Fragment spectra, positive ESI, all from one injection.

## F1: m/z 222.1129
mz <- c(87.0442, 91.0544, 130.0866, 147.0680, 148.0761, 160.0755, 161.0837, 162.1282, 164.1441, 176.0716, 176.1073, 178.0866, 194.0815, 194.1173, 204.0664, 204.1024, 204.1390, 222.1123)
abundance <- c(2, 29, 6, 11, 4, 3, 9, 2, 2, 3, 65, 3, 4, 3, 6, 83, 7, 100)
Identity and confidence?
Composition C12H16NO3+; not identified further. Elutes at 2.5 min.
Peaks: 222.1123: C12H16NO3+ precursor | 204.1024: C12H14NO2+ (loss of H2O) | 194.0815: C10H12NO3+ (loss of C2H4) | 176.1073: C11H14NO+ (loss of CH2O2) | 176.0716: C10H10NO2+ (loss of C2H6O) | 161.0837: C10H11NO+• | 148.0761: C9H10NO+ (loss of C3H6O2) | 147.0680: C9H9NO+• | 130.0866: C6H12NO2+ (loss of C6H4O) | 91.0544: C7H7+

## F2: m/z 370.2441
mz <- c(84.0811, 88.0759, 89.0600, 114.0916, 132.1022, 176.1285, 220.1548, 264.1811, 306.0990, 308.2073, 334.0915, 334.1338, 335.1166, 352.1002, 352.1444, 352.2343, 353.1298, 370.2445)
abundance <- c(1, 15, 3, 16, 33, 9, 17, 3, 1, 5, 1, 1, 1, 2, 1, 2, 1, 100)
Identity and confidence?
Composition C16H36NO8+; not identified further. Elutes at 2.5 min.
Peaks: 370.2445: C16H36NO8+ precursor | 352.2343: C16H34NO7+ (loss of H2O) | 308.2073: C14H30NO6+ (loss of C2H6O2) | 264.1811: C12H26NO5+ | 220.1548: C10H22NO4+ | 176.1285: C8H18NO3+ | 132.1022: C6H14NO2+ | 114.0916: C6H12NO+ | 89.0600: C4H9O2+ | 88.0759: C4H10NO+

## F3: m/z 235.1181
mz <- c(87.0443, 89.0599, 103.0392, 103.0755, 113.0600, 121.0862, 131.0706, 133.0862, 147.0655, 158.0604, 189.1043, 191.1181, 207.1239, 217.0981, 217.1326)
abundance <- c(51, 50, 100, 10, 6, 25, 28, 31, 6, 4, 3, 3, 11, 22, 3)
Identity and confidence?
Composition C10H19O6+; not identified further. May be an in-source fragment. Elutes at 2.5 min.
Peaks: 207.1239: C9H19O5+ (loss of CO) | 147.0655: C6H11O4+ (loss of C4H8O2) | 131.0706: C6H11O3+ | 121.0862: C5H13O3+ | 113.0600: C6H9O2+ | 103.0755: C5H11O2+ | 103.0392: C4H7O3+ | 89.0599: C4H9O2+ | 87.0443: C4H7O2+

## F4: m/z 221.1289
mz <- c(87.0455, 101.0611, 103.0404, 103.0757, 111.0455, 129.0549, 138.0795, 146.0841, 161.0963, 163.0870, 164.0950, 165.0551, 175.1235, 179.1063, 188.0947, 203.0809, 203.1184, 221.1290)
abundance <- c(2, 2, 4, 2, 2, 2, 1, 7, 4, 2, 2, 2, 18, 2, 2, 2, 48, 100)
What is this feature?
C12H17N2O2+; most likely C12H16N2O2 as [M+H]+. No structure assigned. Elutes at 2.5 min.
Peaks: 221.1290: C12H17N2O2+ precursor | 203.1184: C12H15N2O+ (loss of H2O) | 179.1063: C11H15O2+ (loss of CH2N2) | 175.1235: C11H15N2+ (loss of CH2O2) | 161.0963: C11H13O+ (loss of CH4N2O) | 146.0841: C9H10N2+•

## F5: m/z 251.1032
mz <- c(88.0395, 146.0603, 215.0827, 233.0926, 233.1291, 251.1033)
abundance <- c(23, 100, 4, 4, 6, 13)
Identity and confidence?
C12H15N2O4+; most likely C12H14N2O4 as [M+H]+. No structure assigned. Elutes at 2.5 min.
Peaks: 251.1033: C12H15N2O4+ precursor | 233.0926: C12H13N2O3+ (loss of H2O) | 215.0827: C12H11N2O2+ (loss of 2 H2O) | 146.0603: C9H8NO+ | 88.0395: C3H6NO2+
Candidates for C12H14N2O4 [M+H]+, with the chance of each: 0.10 COC(=O)C(N)CC1(O)C(=O)Nc2ccccc21 (in silico) | 0.90 not listed

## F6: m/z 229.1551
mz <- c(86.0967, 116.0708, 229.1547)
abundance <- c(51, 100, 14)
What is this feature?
C11H21N2O3+; most likely C11H20N2O3 as [M+H]+. No structure assigned. Class: Carboxylic acids and derivatives. Elutes at 2.5 min.
Peaks: 229.1547: C11H21N2O3+ precursor | 116.0708: C5H10NO2+ | 86.0967: C5H12N+
Candidates for C11H20N2O3 [M+H]+, with the chance of each: 0.13 Leucylproline, CC(C)CC(N)C(=O)N1CCCC1C(=O)O | 0.11 H-Ile-Pro-OH, CCC(C)C(N)C(=O)N1CCCC1C(=O)O | 0.76 not listed

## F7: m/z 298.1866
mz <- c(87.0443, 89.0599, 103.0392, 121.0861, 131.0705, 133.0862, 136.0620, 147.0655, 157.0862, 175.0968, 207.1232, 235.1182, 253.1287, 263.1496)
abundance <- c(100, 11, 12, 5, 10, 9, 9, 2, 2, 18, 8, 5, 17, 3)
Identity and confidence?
C12H28NO7+; most likely C12H24O7 as [M+NH4]+. No structure assigned. Elutes at 2.6 min.
Peaks: 253.1287: C10H21O7+ (loss of C2H7N) | 235.1182: C10H19O6+ (loss of C2H9NO) | 207.1232: C9H19O5+ (loss of C3H9NO2) | 131.0705: C6H11O3+ | 121.0861: C5H13O3+ | 103.0392: C4H7O3+ | 89.0599: C4H9O2+ | 87.0443: C4H7O2+
Candidates for C12H24O7 [M+NH4]+, with the chance of each: 0.07 O=CCOCCOCCOCCOCCOCCO | 0.05 1,4,7,10,13,16-hexaoxacyclooctadecan-2-ol, OC1COCCOCCOCCOCCOCCO1 | 0.88 not listed

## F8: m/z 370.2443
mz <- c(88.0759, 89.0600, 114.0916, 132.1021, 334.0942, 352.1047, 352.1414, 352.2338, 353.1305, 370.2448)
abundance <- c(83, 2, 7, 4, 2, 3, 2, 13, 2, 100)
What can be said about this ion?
C16H36NO8+; most likely C16H35NO8 as [M+H]+. No structure assigned. Elutes at 2.6 min.
Peaks: 370.2448: C16H36NO8+ precursor | 352.2338: C16H34NO7+ (loss of H2O) | 132.1021: C6H14NO2+ | 114.0916: C6H12NO+ | 88.0759: C4H10NO+
Candidates for C16H35NO8 [M+H]+, with the chance of each: 0.18 OCCNCCOCCOCCOCCOCCOCCOCCO | 0.14 NCCOCCOCCOCCOCCOCCOCCOCCO | 0.03 OCCOCCOCCOCCOCCOCCN(CCO)CCO (in silico) | 0.65 not listed

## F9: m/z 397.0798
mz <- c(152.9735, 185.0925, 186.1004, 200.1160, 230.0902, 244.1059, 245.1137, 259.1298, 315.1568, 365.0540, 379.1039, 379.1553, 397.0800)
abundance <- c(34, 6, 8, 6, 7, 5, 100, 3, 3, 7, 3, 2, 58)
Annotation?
No confident match or formula. Elutes at 2.6 min.

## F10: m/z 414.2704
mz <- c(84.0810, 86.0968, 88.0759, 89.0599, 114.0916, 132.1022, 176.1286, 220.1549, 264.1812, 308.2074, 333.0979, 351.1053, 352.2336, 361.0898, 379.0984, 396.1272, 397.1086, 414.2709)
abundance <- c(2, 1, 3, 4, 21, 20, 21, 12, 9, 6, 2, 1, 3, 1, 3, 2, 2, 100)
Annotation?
C18H40NO9+; most likely C18H39NO9 as [M+H]+. No structure assigned. Elutes at 2.7 min.
Peaks: 414.2709: C18H40NO9+ precursor | 352.2336: C16H34NO7+ (loss of C2H6O2) | 308.2074: C14H30NO6+ | 264.1812: C12H26NO5+ | 220.1549: C10H22NO4+ | 176.1286: C8H18NO3+ | 132.1022: C6H14NO2+ | 114.0916: C6H12NO+ | 89.0599: C4H9O2+ | 88.0759: C4H10NO+ | 86.0968: C5H12N+ | 84.0810: C5H10N+

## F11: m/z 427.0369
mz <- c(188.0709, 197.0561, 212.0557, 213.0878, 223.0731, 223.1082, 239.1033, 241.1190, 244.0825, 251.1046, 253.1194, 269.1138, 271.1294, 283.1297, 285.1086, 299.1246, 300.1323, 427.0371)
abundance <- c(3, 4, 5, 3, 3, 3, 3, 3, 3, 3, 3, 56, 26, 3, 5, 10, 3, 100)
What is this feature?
Not annotated. Elutes at 2.7 min.

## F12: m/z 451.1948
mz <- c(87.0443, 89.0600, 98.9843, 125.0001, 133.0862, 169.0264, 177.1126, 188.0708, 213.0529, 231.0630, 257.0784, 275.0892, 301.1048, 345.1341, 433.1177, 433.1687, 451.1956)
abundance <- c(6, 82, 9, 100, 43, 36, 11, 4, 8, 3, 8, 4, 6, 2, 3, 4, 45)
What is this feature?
C16H36O12P+; most likely C16H35O12P as [M+H]+. No structure assigned. Class: Organic phosphoric acids and derivatives. Elutes at 2.7 min.
Peaks: 451.1956: C16H36O12P+ precursor | 301.1048: C10H22O8P+ | 257.0784: C8H18O7P+ | 213.0529: C6H14O6P+ | 177.1126: C8H17O4+ | 169.0264: C4H10O5P+ | 125.0001: C2H6O4P+ | 98.9843: H4O4P+ | 89.0600: C4H9O2+ | 87.0443: C4H7O2+
Candidates for C16H35O12P [M+H]+, with the chance of each: 0.10 O=P(O)(O)OCCOCCOCCOCCOCCOCCOCCOCCO (in silico) | 0.06 O=P(O)(OCCOCCOCCOCCO)OCCOCCOCCOCCO (in silico) | 0.84 not listed

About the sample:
Source given for the study: environmental samples
Acquired on: Q Exactive
Preparation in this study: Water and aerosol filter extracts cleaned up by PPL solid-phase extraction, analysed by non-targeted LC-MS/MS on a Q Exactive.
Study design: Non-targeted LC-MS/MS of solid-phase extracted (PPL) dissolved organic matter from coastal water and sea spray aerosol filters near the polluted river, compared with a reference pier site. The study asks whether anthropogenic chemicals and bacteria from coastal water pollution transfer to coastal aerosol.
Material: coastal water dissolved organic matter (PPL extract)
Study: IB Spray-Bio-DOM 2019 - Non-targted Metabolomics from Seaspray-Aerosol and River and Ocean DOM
Keywords: Sea Spray, Aerosol, DOM, Xenobiotics, Non-Targetd Metabolomics
Accession: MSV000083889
